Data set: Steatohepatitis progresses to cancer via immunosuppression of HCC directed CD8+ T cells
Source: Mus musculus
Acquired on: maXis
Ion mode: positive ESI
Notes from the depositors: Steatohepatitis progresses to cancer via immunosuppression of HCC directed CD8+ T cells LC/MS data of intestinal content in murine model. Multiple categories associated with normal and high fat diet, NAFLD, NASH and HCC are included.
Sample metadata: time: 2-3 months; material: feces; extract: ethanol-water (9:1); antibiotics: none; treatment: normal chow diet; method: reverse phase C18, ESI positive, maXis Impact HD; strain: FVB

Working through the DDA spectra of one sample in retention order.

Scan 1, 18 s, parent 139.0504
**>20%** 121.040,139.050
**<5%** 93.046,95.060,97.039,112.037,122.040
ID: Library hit: Urocanic acid; C6H6N2O2; [M+H]+; n1c[nH]cc1C=CC(=O)O.
Peak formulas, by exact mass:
- 139.050 = C6H7N2O2+ precursor
- 121.040 = C6H5N2O+ (H2O lost)
- 97.039 = C4H5N2O+ (C2H2O lost)
- 95.060 = C5H7N2+ (CO2 lost)

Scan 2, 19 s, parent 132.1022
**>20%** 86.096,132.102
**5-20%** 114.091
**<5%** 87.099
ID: C6H14NO2+; most likely C6H13NO2 as [M+H]+. No structure assigned. Confidence 0.94.
Peak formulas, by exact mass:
- 132.102 = C6H14NO2+ precursor
- 114.091 = C6H12NO+ (H2O lost)
- 86.096 = C5H12N+ (CH2O2 lost)
Ranked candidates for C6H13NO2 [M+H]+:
- Isoleucine, CCC(C)C(N)C(=O)O, p=0.30
- other, p=0.70

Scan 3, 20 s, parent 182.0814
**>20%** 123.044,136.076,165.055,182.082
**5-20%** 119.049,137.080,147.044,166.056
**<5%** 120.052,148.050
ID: Neutral formula C9H11NO3 ([M+H]+); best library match Tyrosine, SMILES NC(Cc1ccc(O)cc1)C(=O)O.
Peak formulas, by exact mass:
- 182.082 = C9H12NO3+ precursor
- 165.055 = C9H9O3+ (NH3 lost)
- 147.044 = C9H7O2+ (H2O + NH3 lost)
- 136.076 = C8H10NO+ (CH2O2 lost)
- 123.044 = C7H7O2+ (C2H5NO lost)
- 119.049 = C8H7O+ (CH5NO2 lost)

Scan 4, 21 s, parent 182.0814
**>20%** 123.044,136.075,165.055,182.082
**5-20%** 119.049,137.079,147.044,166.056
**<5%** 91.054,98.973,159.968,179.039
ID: Putatively Tyrosine (C9H11NO3, [M+H]+): C(N)(Cc1ccc(O)cc1)C(=O)O.
Peak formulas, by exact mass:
- 182.082 = C9H12NO3+ precursor
- 165.055 = C9H9O3+ (NH3 lost)
- 147.044 = C9H7O2+ (H2O + NH3 lost)
- 136.075 = C8H10NO+ (CH2O2 lost)
- 123.044 = C7H7O2+ (C2H5NO lost)
- 119.049 = C8H7O+ (CH5NO2 lost)
- 91.054 = C7H7+ (C2H5NO3 lost)

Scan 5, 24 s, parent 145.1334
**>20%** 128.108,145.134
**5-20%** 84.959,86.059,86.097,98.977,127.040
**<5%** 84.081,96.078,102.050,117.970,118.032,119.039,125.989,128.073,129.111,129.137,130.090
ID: C7H17N2O+; most likely C7H16N2O as [M+H]+. No structure assigned. Confidence 0.98.
Peak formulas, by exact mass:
- 145.134 = C7H17N2O+ precursor
- 128.108 = C7H14NO+ (NH3 lost)
- 86.097 = C5H12N+ (C2H5NO lost)
- 84.081 = C5H10N+ (C2H7NO lost)

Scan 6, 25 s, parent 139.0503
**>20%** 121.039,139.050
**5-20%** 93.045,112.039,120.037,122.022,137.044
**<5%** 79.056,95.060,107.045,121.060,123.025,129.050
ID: C6H7N2O2+; most likely C6H6N2O2 as [M+H]+. No structure assigned. Confidence 0.97.
Peak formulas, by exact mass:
- 139.050 = C6H7N2O2+ precursor
- 121.039 = C6H5N2O+ (H2O lost)
- 112.039 = C5H6NO2+ (HCN lost)
- 95.060 = C5H7N2+ (CO2 lost)
- 93.045 = C5H5N2+ (CH2O2 lost)
Ranked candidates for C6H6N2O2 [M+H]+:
- 2-aminonicotinic acid, Nc1ncccc1C(=O)O, p=0.19
- 6-aminonicotinic acid, Nc1ccc(C(=O)O)cn1, p=0.07
- Urocanic acid, O=C(O)C=Cc1cnc[nH]1, p=0.07
- other, p=0.67

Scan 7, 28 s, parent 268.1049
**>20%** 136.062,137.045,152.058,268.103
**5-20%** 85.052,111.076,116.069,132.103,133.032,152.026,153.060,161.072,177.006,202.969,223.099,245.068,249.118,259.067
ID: Ion formula C10H14N5O4+; adduct and structure open. Confidence 0.92.
Peak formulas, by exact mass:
- 268.103 = C10H14N5O4+ precursor
- 161.072 = C9H9N2O+ (CH5N3O3 lost)
- 152.058 = C7H8N2O2+•
- 137.045 = C5H5N4O+ (C5H9NO3 lost)
- 136.062 = C5H6N5+ (C5H8O4 lost)
Ranked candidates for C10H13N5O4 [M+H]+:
- 2'-Deoxyguanosine, N=c1nc(O)c2ncn(C3CC(O)C(CO)O3)c2[nH]1, p=0.06
- Adenosine, Nc1ncnc2c1ncn2C1OC(CO)C(O)C1O, p=0.06
- Nc1nc(=O)c2ncn(C3OC(CO)CC3O)c2[nH]1, p=0.05
- Oxetanocin G, N=c1nc(O)c2ncn(C3OC(CO)C3CO)c2[nH]1, p=0.03
- other, p=0.80

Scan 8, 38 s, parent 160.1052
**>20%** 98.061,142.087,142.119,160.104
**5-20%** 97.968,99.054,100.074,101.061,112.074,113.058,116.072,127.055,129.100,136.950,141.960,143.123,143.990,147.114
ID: Unknown.

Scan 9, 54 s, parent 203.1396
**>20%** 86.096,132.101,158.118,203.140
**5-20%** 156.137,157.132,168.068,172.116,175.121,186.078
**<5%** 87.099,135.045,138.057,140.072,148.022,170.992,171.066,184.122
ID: C9H19N2O3+; most likely C9H18N2O3 as [M+H]+. No structure assigned. Confidence 0.99.
Peak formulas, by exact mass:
- 203.140 = C9H19N2O3+ precursor
- 158.118 = C8H16NO2+ (CH3NO lost)
- 132.101 = C6H14NO2+ (C3H5NO lost)
- 86.096 = C5H12N+ (C4H7NO3 lost)
Ranked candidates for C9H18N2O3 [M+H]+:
- Ala-Leu, CC(C)CC(NC(=O)C(C)N)C(=O)O, p=0.26
- Ala-Ile, CCC(C)C(NC(=O)C(C)N)C(=O)O, p=0.17
- other, p=0.57

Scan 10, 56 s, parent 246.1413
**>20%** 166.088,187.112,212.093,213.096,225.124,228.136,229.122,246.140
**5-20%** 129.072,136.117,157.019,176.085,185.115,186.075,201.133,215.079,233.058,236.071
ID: No annotation.

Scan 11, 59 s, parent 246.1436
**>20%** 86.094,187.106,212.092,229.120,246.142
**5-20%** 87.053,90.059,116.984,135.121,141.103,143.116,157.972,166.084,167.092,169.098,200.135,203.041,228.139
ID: No confident match or formula.

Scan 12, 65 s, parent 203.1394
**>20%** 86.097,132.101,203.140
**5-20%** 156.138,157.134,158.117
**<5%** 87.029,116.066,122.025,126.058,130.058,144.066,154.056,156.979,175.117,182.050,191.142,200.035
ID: C9H19N2O3+; most likely C9H18N2O3 as [M+H]+. No structure assigned. Confidence 0.93.
Peak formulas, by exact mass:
- 203.140 = C9H19N2O3+ precursor
- 158.117 = C8H16NO2+ (CH3NO lost)
- 157.134 = C8H17N2O+ (CH2O2 lost)
- 144.066 = C6H10NO3+ (C3H9N lost)
- 132.101 = C6H14NO2+ (C3H5NO lost)
- 86.097 = C5H12N+ (C4H7NO3 lost)
Ranked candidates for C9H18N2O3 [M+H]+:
- Ala-Ile, CCC(C)C(NC(=O)C(C)N)C(=O)O, p=0.32
- Ala-Leu, CC(C)CC(NC(=O)C(C)N)C(=O)O, p=0.29
- other, p=0.39

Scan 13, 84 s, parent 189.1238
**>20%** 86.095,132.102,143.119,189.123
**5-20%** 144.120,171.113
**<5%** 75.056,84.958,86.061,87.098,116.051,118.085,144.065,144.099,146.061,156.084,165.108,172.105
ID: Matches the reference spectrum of Gly-Leu. Formula C8H16N2O3, ion [M+H]+, structure CC(C)CC(N=C(O)CN)C(=O)O. Stereochemistry is not determined.
Peak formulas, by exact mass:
- 189.123 = C8H17N2O3+ precursor
- 171.113 = C8H15N2O2+ (H2O lost)
- 143.119 = C7H15N2O+ (CH2O2 lost)
- 132.102 = C6H14NO2+ (C2H3NO lost)

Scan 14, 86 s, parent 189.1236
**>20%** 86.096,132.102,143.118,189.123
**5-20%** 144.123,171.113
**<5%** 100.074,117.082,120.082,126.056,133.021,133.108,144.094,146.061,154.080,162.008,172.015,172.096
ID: Ion formula C8H17N2O3+; adduct and structure open. Confidence 1.00.
Peak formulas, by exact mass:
- 189.123 = C8H17N2O3+ precursor
- 171.113 = C8H15N2O2+ (H2O lost)
- 143.118 = C7H15N2O+ (CH2O2 lost)
- 132.102 = C6H14NO2+ (C2H3NO lost)
- 86.096 = C5H12N+ (C3H5NO3 lost)

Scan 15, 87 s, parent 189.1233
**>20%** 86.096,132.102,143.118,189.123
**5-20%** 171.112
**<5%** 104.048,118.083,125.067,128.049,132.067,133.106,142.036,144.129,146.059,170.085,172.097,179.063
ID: Ion formula C8H17N2O3+; adduct and structure open. Likely class: Carboxylic acids and derivatives. Confidence 1.00.
Peak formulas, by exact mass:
- 189.123 = C8H17N2O3+ precursor
- 171.112 = C8H15N2O2+ (H2O lost)
- 143.118 = C7H15N2O+ (CH2O2 lost)
- 132.102 = C6H14NO2+ (C2H3NO lost)
- 86.096 = C5H12N+ (C3H5NO3 lost)

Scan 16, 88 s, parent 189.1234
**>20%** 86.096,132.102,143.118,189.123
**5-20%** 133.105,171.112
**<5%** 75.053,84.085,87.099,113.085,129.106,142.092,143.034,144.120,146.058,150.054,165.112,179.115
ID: Ion formula C8H17N2O3+; adduct and structure open. Likely class: Carboxylic acids and derivatives. Confidence 1.00.
Peak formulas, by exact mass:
- 189.123 = C8H17N2O3+ precursor
- 171.112 = C8H15N2O2+ (H2O lost)
- 143.118 = C7H15N2O+ (CH2O2 lost)
- 132.102 = C6H14NO2+ (C2H3NO lost)
- 86.096 = C5H12N+ (C3H5NO3 lost)

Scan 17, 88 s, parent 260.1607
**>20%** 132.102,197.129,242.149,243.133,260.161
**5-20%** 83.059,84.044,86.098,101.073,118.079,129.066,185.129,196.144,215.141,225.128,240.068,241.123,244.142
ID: C11H22N3O4+; most likely C11H21N3O4 as [M+H]+. No structure assigned. Likely class: Carboxylic acids and derivatives. Confidence 0.96.
Peak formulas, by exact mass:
- 260.161 = C11H22N3O4+ precursor
- 243.133 = C11H19N2O4+ (NH3 lost)
- 242.149 = C11H20N3O3+ (H2O lost)
- 197.129 = C10H17N2O2+ (CH5NO2 lost)
- 196.144 = C10H18N3O+ (CH2O2 + H2O lost)
- 185.129 = C9H17N2O2+ (C2H5NO2 lost)
- 132.102 = C6H14NO2+ (C5H8N2O2 lost)
- 129.066 = C5H9N2O2+ (C6H13NO2 lost)
- 84.044 = C4H6NO+ (C7H16N2O3 lost)
- 83.059 = C4H7N2+ (C7H15NO4 lost)

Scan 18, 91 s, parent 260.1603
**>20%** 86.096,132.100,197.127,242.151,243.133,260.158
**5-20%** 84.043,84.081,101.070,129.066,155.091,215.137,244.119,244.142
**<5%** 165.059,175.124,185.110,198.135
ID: C11H22N3O4+; most likely C11H21N3O4 as [M+H]+. No structure assigned. Likely class: Carboxylic acids and derivatives. Confidence 0.96.
Peak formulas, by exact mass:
- 260.158 = C11H22N3O4+ precursor
- 243.133 = C11H19N2O4+ (NH3 lost)
- 242.151 = C11H20N3O3+ (H2O lost)
- 129.066 = C5H9N2O2+ (C6H13NO2 lost)
- 101.070 = C4H9N2O+ (C7H13NO3 lost)
- 86.096 = C5H12N+ (C6H10N2O4 lost)
- 84.081 = C5H10N+ (C6H12N2O4 lost)

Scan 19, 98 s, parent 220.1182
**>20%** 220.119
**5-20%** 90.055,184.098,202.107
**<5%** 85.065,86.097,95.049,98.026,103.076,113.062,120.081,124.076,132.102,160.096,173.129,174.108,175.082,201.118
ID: [M+H]+ of C9H17NO5. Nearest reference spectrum pantothenic acid, C(O)(C(=O)NCCC(=O)O)C(C)(C)CO; the fit is partial, so an isomer is as likely.
Peak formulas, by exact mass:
- 220.119 = C9H18NO5+ precursor
- 202.107 = C9H16NO4+ (H2O lost)
- 184.098 = C9H14NO3+ (2 H2O lost)
- 124.076 = C7H10NO+ (C2H8O4 lost)
- 103.076 = C5H11O2+ (C4H7NO3 lost)
- 95.049 = C6H7O+ (C3H11NO4 lost)
- 90.055 = C3H8NO2+ (C6H10O3 lost)
- 85.065 = C5H9O+ (C4H9NO4 lost)

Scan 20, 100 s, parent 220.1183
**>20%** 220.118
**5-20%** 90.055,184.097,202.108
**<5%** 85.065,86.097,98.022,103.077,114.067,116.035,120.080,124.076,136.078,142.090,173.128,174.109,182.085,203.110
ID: Formula C9H17NO5, ion [M+H]+. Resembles pantothenic acid (CC(C)(CO)C(O)C(=O)NCCC(=O)O) but not peak for peak; possibly an isomer.
Peak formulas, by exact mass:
- 220.118 = C9H18NO5+ precursor
- 202.108 = C9H16NO4+ (H2O lost)
- 184.097 = C9H14NO3+ (2 H2O lost)
- 124.076 = C7H10NO+ (C2H8O4 lost)
- 116.035 = C4H6NO3+ (C5H12O2 lost)
- 90.055 = C3H8NO2+ (C6H10O3 lost)
- 85.065 = C5H9O+ (C4H9NO4 lost)

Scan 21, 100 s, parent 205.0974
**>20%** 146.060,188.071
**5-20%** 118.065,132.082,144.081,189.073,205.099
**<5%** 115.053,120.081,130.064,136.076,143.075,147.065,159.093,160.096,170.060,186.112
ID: Neutral formula C11H12N2O2 ([M+H]+); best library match Tryptophan, SMILES NC(Cc1c[nH]c2ccccc12)C(=O)O. Alternative with the same formula: O=C(O)CNCc1c[nH]c2ccccc12.
Peak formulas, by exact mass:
- 205.099 = C11H13N2O2+ precursor
- 188.071 = C11H10NO2+ (NH3 lost)
- 170.060 = C11H8NO+ (H2O + NH3 lost)
- 146.060 = C9H8NO+ (C2H5NO lost)
- 144.081 = C10H10N+ (CH3NO2 lost)
- 130.064 = C9H8N+ (C2H5NO2 lost)
- 118.065 = C8H8N+ (C3H5NO2 lost)

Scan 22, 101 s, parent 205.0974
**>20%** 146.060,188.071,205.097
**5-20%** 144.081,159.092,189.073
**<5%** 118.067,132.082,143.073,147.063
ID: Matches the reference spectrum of Tryptophan. Formula C11H12N2O2, ion [M+H]+, structure NC(Cc1c[nH]c2ccccc12)C(=O)O. The isomer O=C(O)CNCc1c[nH]c2ccccc12 fits about as well.
Peak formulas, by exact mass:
- 205.097 = C11H13N2O2+ precursor
- 188.071 = C11H10NO2+ (NH3 lost)
- 159.092 = C10H11N2+ (CH2O2 lost)
- 146.060 = C9H8NO+ (C2H5NO lost)
- 144.081 = C10H10N+ (CH3NO2 lost)

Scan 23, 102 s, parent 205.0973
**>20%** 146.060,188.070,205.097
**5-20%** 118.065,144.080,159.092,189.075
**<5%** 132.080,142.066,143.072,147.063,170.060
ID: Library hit: Tryptophan; C11H12N2O2; [M+H]+; NC(Cc1c[nH]c2ccccc12)C(=O)O. Could also be O=C(O)CNCc1c[nH]c2ccccc12.
Peak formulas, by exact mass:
- 205.097 = C11H13N2O2+ precursor
- 188.070 = C11H10NO2+ (NH3 lost)
- 170.060 = C11H8NO+ (H2O + NH3 lost)
- 159.092 = C10H11N2+ (CH2O2 lost)
- 146.060 = C9H8NO+ (C2H5NO lost)
- 144.080 = C10H10N+ (CH3NO2 lost)
- 132.080 = C9H10N+ (C2H3NO2 lost)
- 118.065 = C8H8N+ (C3H5NO2 lost)

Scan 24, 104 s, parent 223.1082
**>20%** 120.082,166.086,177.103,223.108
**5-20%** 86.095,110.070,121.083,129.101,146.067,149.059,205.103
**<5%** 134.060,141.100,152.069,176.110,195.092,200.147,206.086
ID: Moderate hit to Glycyl-L-phenylalanine, NCC(=O)NC(Cc1ccccc1)C(=O)O; C11H14N2O3 as [M+H]+. The formula is firmer than the structure.
Peak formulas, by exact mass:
- 223.108 = C11H15N2O3+ precursor
- 177.103 = C10H13N2O+ (CH2O2 lost)
- 166.086 = C9H12NO2+ (C2H3NO lost)
- 149.059 = C9H9O2+ (C2H6N2O lost)
- 120.082 = C8H10N+ (C3H5NO3 lost)

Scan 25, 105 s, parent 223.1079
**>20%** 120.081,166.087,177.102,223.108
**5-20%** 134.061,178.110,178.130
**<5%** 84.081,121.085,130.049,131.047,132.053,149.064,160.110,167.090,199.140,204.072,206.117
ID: C11H14N2O3, [M+H]+: Glycyl-L-phenylalanine or an isomer (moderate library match). NCC(=O)NC(Cc1ccccc1)C(=O)O.
Peak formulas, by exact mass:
- 223.108 = C11H15N2O3+ precursor
- 177.102 = C10H13N2O+ (CH2O2 lost)
- 166.087 = C9H12NO2+ (C2H3NO lost)
- 120.081 = C8H10N+ (C3H5NO3 lost)

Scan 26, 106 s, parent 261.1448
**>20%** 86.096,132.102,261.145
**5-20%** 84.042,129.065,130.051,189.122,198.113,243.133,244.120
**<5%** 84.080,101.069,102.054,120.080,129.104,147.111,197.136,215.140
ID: Tentative: gamma-Glutamylleucine (C11H20N2O5, [M+H]+), CC(C)CC(NC(=O)CCC(N)C(=O)O)C(=O)O, or a close isomer.
Peak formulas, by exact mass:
- 261.145 = C11H21N2O5+ precursor
- 243.133 = C11H19N2O4+ (H2O lost)
- 198.113 = C10H16NO3+ (CH5NO2 lost)
- 132.102 = C6H14NO2+ (C5H7NO3 lost)
- 102.054 = C4H8NO2+ (C7H13NO3 lost)
- 86.096 = C5H12N+ (C6H9NO5 lost)

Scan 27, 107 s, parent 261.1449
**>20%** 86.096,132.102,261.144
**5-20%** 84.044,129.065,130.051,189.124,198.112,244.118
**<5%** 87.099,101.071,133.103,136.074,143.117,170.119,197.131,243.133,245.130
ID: C11H20N2O5, [M+H]+: gamma-Glutamylleucine or an isomer (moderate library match). C(CC(N)C(=O)O)C(=O)NC(CC(C)C)C(=O)O.
Peak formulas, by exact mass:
- 261.144 = C11H21N2O5+ precursor
- 244.118 = C11H18NO5+ (NH3 lost)
- 243.133 = C11H19N2O4+ (H2O lost)
- 198.112 = C10H16NO3+ (CH5NO2 lost)
- 170.119 = C9H16NO2+ (C2H5NO3 lost)
- 132.102 = C6H14NO2+ (C5H7NO3 lost)
- 130.051 = C5H8NO3+ (C6H13NO2 lost)
- 86.096 = C5H12N+ (C6H9NO5 lost)
- 84.044 = C4H6NO+ (C7H15NO4 lost)

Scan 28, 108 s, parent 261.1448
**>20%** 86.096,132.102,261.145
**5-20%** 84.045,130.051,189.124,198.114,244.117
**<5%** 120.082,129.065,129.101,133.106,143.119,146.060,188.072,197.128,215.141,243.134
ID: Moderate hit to gamma-Glutamylleucine, CC(C)CC(NC(=O)CCC(N)C(=O)O)C(=O)O; C11H20N2O5 as [M+H]+. The formula is firmer than the structure.
Peak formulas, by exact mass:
- 261.145 = C11H21N2O5+ precursor
- 244.117 = C11H18NO5+ (NH3 lost)
- 243.134 = C11H19N2O4+ (H2O lost)
- 132.102 = C6H14NO2+ (C5H7NO3 lost)
- 86.096 = C5H12N+ (C6H9NO5 lost)
- 84.045 = C4H6NO+ (C7H15NO4 lost)

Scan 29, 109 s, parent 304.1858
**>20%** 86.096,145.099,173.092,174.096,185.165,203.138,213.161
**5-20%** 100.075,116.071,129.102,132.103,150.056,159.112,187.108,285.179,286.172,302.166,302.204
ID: C13H26N3O5+; most likely C13H25N3O5 as [M+H]+. No structure assigned. Confidence 0.96.
Peak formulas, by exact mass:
- 213.161 = C11H21N2O2+ (C2H5NO3 lost)
- 203.138 = C9H19N2O3+ (C4H7NO2 lost)
- 187.108 = C8H15N2O3+ (C5H11NO2 lost)
- 185.165 = C10H21N2O+ (C3H5NO4 lost)
- 173.092 = C7H13N2O3+ (C6H13NO2 lost)
- 159.112 = C7H15N2O2+ (C6H11NO3 lost)
- 132.103 = C6H14NO2+ (C7H12N2O3 lost)
- 129.102 = C6H13N2O+ (C7H13NO4 lost)
- 116.071 = C5H10NO2+ (C8H16N2O3 lost)
- 100.075 = C5H10NO+
- 86.096 = C5H12N+
